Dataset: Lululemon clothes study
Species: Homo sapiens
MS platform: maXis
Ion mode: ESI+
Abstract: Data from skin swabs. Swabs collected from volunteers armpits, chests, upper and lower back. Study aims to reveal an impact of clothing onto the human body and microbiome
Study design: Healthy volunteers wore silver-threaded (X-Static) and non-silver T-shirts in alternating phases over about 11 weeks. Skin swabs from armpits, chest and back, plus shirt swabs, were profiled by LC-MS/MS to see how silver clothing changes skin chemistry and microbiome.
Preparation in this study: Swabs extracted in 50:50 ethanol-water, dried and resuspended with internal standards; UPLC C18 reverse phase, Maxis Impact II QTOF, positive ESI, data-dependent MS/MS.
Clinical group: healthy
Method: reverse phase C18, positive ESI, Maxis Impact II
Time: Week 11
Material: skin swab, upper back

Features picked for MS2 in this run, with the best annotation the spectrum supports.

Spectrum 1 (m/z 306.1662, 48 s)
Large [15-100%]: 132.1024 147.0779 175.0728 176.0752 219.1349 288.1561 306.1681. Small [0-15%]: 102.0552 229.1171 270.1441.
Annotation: C12H24N3O6+; most likely C12H23N3O6 as [M+H]+. No structure assigned. Likely class: Polypeptides.
Candidates for C12H23N3O6 [M+H]+, with the chance of each: Ser-Ser-Leu, CC(C)CC(NC(=O)C(CO)NC(=O)C(N)CO)C(=O)O 0.30; Ser-Ser-Ile, CCC(C)C(NC(=O)C(CO)NC(=O)C(N)CO)C(=O)O 0.11; other 0.59
Peak formulas, by exact mass: 102.0552 C4H8NO2+; 132.1024 C6H14NO2+; 147.0779 C5H11N2O3+; 175.0728 C6H11N2O4+; 219.1349 C9H19N2O4+ (loss of C3H5NO2); 229.1171 C10H17N2O4+ (loss of C2H7NO2); 270.1441 C12H20N3O4+ (loss of 2 H2O); 288.1561 C12H22N3O5+ (loss of H2O); 306.1681 precursor

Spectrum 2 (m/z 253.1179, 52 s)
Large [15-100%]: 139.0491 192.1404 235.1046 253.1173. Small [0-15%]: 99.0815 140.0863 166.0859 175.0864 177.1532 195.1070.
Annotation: Unknown.

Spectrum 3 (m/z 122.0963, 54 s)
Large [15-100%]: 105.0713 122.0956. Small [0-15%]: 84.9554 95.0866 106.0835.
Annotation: The ion is C8H12N+.
Peak formulas, by exact mass: 95.0866 C7H11+ (loss of HCN); 105.0713 C8H9+ (loss of NH3); 122.0956 precursor

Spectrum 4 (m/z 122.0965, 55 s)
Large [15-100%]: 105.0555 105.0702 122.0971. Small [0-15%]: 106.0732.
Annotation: The ion is C8H12N+. Likely class: Benzene and substituted derivatives.
Peak formulas, by exact mass: 105.0702 C8H9+ (loss of NH3); 122.0971 precursor

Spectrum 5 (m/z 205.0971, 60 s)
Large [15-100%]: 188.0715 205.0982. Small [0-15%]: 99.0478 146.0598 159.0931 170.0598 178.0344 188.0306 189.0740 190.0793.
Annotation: C11H13N2O2+; most likely C11H12N2O2 as [M+H]+. No structure assigned.
Candidates for C11H12N2O2 [M+H]+, with the chance of each: Tryptophan, NC(Cc1c[nH]c2ccccc12)C(=O)O 0.24; 2-(1H-indol-3-ylmethylamino)acetic acid, O=C(O)CNCc1c[nH]c2ccccc12 0.05; other 0.71
Peak formulas, by exact mass: 146.0598 C9H8NO+ (loss of C2H5NO); 159.0931 C10H11N2+ (loss of CH2O2); 170.0598 C11H8NO+ (loss of H2O + NH3); 188.0715 C11H10NO2+ (loss of NH3); 205.0982 precursor
